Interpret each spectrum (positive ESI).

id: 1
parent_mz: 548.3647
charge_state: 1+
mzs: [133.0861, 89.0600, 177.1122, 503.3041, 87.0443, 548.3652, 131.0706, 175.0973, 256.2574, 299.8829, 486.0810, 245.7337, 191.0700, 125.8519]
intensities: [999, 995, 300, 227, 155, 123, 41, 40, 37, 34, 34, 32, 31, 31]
assignment: ["C6H13O3+", "C4H9O2+", "C8H17O4+", null, "C4H7O2+", "precursor", "C6H11O3+", null, null, null, null, null, null, null]
Call: Likely formula C24H50O12 ([M+NH4]+, ion C24H54NO12+). Likely class: Organooxygen compounds. tR 257 s.
Structure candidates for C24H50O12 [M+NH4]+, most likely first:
- CCOCCOCCOCCOCCOCCOCCOCCOCCOCCOCCOCCO (in silico), p=0.13
- other, p=0.87

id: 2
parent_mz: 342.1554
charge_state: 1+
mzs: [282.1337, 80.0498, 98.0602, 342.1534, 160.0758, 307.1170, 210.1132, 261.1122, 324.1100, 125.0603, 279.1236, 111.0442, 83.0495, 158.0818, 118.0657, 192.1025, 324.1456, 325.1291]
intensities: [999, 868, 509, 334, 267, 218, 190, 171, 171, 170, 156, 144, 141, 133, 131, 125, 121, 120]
assignment: ["C14H20NO5+ (loss of C2H4O2)", "C5H6N+", "C5H8NO+", "precursor", "C10H10NO+", "C16H19O6+ (loss of H2O + NH3)", "C11H16NO3+", "C15H17O4+ (loss of CH7NO3)", null, "C7H9O2+", "C15H19O5+ (loss of CH5NO2)", "C6H7O2+", "C5H7O+", "C7H12NO3+", "C8H8N+", "C11H14NO2+", "C16H22NO6+ (loss of H2O)", "C16H21O7+ (loss of NH3)"]
Call: Composition C16H24NO7+; not identified further. tR 240 s.

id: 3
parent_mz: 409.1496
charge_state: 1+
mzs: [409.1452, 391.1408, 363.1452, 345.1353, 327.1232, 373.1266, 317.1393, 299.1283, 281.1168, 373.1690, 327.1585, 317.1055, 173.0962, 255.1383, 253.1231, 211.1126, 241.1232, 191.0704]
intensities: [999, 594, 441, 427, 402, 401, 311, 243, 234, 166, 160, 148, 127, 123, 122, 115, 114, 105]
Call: Unassigned. tR 260 s.

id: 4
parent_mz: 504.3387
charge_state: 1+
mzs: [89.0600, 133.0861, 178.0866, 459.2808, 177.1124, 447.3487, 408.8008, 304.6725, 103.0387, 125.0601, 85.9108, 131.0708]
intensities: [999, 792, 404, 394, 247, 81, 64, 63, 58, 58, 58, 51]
assignment: ["C4H9O2+", "C6H13O3+", "C10H12NO2+", "C20H43O11+ (loss of C2H7N)", "C8H17O4+", null, null, null, "C4H7O3+", "C7H9O2+", null, "C6H11O3+"]
Call: Composition C22H50NO11+; not identified further. Likely class: Organooxygen compounds. tR 247 s.

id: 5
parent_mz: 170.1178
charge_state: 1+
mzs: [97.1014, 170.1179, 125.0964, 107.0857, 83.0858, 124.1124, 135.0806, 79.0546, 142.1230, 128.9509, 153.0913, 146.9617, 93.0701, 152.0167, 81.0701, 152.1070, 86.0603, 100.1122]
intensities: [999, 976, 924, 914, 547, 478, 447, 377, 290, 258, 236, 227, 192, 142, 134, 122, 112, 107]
assignment: ["C7H13+ (loss of C2H3NO2)", "precursor", "C8H13O+ (loss of CH3NO)", "C8H11+ (loss of CH5NO2)", "C6H11+ (loss of C3H5NO2)", "C8H14N+ (loss of CH2O2)", "C9H11O+ (loss of H2O + NH3)", "C6H7+ (loss of C3H9NO2)", "C8H16NO+ (loss of CO)", null, "C9H13O2+ (loss of NH3)", null, "C7H9+ (loss of C2H7NO2)", null, "C6H9+ (loss of C3H7NO2)", "C9H14NO+ (loss of H2O)", "C4H8NO+ (loss of C5H8O)", "C6H14N+ (loss of C3H2O2)"]
Call: Composition C9H16NO2+; not identified further. tR 248 s.

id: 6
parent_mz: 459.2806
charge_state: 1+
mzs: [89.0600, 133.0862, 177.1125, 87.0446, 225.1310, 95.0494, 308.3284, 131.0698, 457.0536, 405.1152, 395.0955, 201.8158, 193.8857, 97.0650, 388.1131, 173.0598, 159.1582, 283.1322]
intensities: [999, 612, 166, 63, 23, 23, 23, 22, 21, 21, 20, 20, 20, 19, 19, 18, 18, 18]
assignment: ["C4H9O2+", "C6H13O3+", "C8H17O4+", "C4H7O2+", null, null, null, null, null, null, null, null, null, null, null, null, null, null]
Call: Best structure, with high confidence: decaethylene glycol, OCCOCCOCCOCCOCCOCCOCCOCCOCCOCCO (C20H42O11, [M+H]+). Likely class: Organooxygen compounds. tR 247 s.
Structure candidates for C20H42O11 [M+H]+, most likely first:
- decaethylene glycol, OCCOCCOCCOCCOCCOCCOCCOCCOCCOCCO, p=0.90
- other, p=0.10

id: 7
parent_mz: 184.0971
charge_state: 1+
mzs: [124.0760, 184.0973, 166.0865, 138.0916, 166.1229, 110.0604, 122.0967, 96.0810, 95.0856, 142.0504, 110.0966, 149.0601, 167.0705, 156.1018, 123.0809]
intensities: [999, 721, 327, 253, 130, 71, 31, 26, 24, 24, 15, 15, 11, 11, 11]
assignment: ["C7H10NO+ (loss of C2H4O2)", "precursor", "C9H12NO2+ (loss of H2O)", "C8H12NO+ (loss of CH2O2)", null, "C6H8NO+ (loss of C3H6O2)", null, null, null, null, null, null, null, null, null]
Call: Composition C9H14NO3+; not identified further. tR 245 s.

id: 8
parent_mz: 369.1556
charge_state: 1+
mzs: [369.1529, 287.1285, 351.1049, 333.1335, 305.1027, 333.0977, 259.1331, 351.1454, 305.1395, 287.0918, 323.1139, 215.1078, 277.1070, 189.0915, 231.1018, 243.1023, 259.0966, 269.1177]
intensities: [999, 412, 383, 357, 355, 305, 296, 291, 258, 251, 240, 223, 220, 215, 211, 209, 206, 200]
assignment: ["precursor", "C17H19O4+ (loss of CH6O4)", null, "C18H21O6+ (loss of 2 H2O)", "C16H17O6+ (loss of C2H8O2)", null, "C16H19O3+", "C18H23O7+ (loss of H2O)", "C17H21O5+ (loss of CH2O2 + H2O)", "C16H15O5+ (loss of C2H10O3)", "C16H19O7+ (loss of C2H6O)", "C14H15O2+", "C15H17O5+ (loss of C3H8O3)", "C12H13O2+", "C14H15O3+", "C15H15O3+", "C15H15O4+", "C17H17O3+"]
Call: Likely formula C18H24O8 ([M+H]+, ion C18H25O8+). tR 239 s.

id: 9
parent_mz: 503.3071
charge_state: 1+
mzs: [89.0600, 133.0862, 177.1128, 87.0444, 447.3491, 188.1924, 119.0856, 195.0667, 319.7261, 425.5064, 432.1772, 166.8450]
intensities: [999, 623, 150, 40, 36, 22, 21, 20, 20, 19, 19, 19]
assignment: ["C4H9O2+", "C6H13O3+", "C8H17O4+", null, null, null, null, null, null, null, null, null]
Call: Best structure, with high confidence: undecaethylene glycol, OCCOCCOCCOCCOCCOCCOCCOCCOCCOCCOCCO (C22H46O12, [M+H]+). Likely class: Organooxygen compounds. tR 258 s.
Structure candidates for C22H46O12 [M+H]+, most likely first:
- undecaethylene glycol, OCCOCCOCCOCCOCCOCCOCCOCCOCCOCCOCCO, p=0.94
- other, p=0.06

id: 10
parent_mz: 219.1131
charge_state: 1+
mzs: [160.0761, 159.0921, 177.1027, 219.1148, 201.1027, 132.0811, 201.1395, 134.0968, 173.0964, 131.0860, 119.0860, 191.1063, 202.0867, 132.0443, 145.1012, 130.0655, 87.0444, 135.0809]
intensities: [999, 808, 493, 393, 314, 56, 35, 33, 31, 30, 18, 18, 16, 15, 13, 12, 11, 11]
assignment: ["C10H10NO+ (loss of C2H5NO)", "C10H11N2+ (loss of C2H4O2)", "C10H13N2O+ (loss of C2H2O)", "precursor", "C12H13N2O+ (loss of H2O)", "C9H10N+ (loss of C3H5NO2)", null, null, null, null, null, null, "C12H12NO2+ (loss of NH3)", "C8H6NO+ (loss of C4H9NO)", null, null, null, null]
Call: Level 3: related to the [M+H]+ ion of C5:0 Serotonin, CCCCC(=O)NCCc1c[nH]c2ccc(O)cc12, with -C3H6 (-42.0470 Da). Ion C12H15N2O2+, neutral C12H14N2O2. The scaffold is a hypothesis. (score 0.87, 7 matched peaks). tR 241 s.

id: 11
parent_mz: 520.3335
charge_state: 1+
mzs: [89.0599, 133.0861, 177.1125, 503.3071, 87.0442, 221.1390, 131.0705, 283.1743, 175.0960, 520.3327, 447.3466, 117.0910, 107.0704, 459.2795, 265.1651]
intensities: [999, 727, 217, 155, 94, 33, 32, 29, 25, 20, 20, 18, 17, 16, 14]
assignment: ["C4H9O2+", "C6H13O3+", "C8H17O4+", "C22H47O12+ (loss of NH3)", "C4H7O2+", "C10H21O5+", "C6H11O3+", null, "C8H15O4+", "precursor", null, null, null, null, null]
Call: Putatively undecaethylene glycol (C22H46O12, [M+NH4]+): OCCOCCOCCOCCOCCOCCOCCOCCOCCOCCOCCO. Class: Organic oxygen compounds / Organooxygen compounds. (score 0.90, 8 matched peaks). tR 255 s.

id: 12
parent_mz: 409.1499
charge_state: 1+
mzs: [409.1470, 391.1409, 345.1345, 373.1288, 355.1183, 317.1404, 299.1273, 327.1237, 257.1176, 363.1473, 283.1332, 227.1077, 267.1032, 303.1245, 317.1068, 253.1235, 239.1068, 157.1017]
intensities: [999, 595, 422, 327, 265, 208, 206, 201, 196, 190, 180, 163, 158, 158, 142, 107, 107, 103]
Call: Unassigned. tR 252 s.

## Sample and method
Source given for the study: environmental samples
Acquired on: Q-Exactive
Study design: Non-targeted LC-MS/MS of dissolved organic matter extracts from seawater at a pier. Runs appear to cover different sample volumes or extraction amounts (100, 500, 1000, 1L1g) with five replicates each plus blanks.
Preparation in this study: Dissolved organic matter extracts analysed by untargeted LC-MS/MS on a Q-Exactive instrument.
Method: Q-Exactive LC-MS/MS
Material: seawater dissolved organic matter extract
Title: DOM Scripps Pier - 02162016
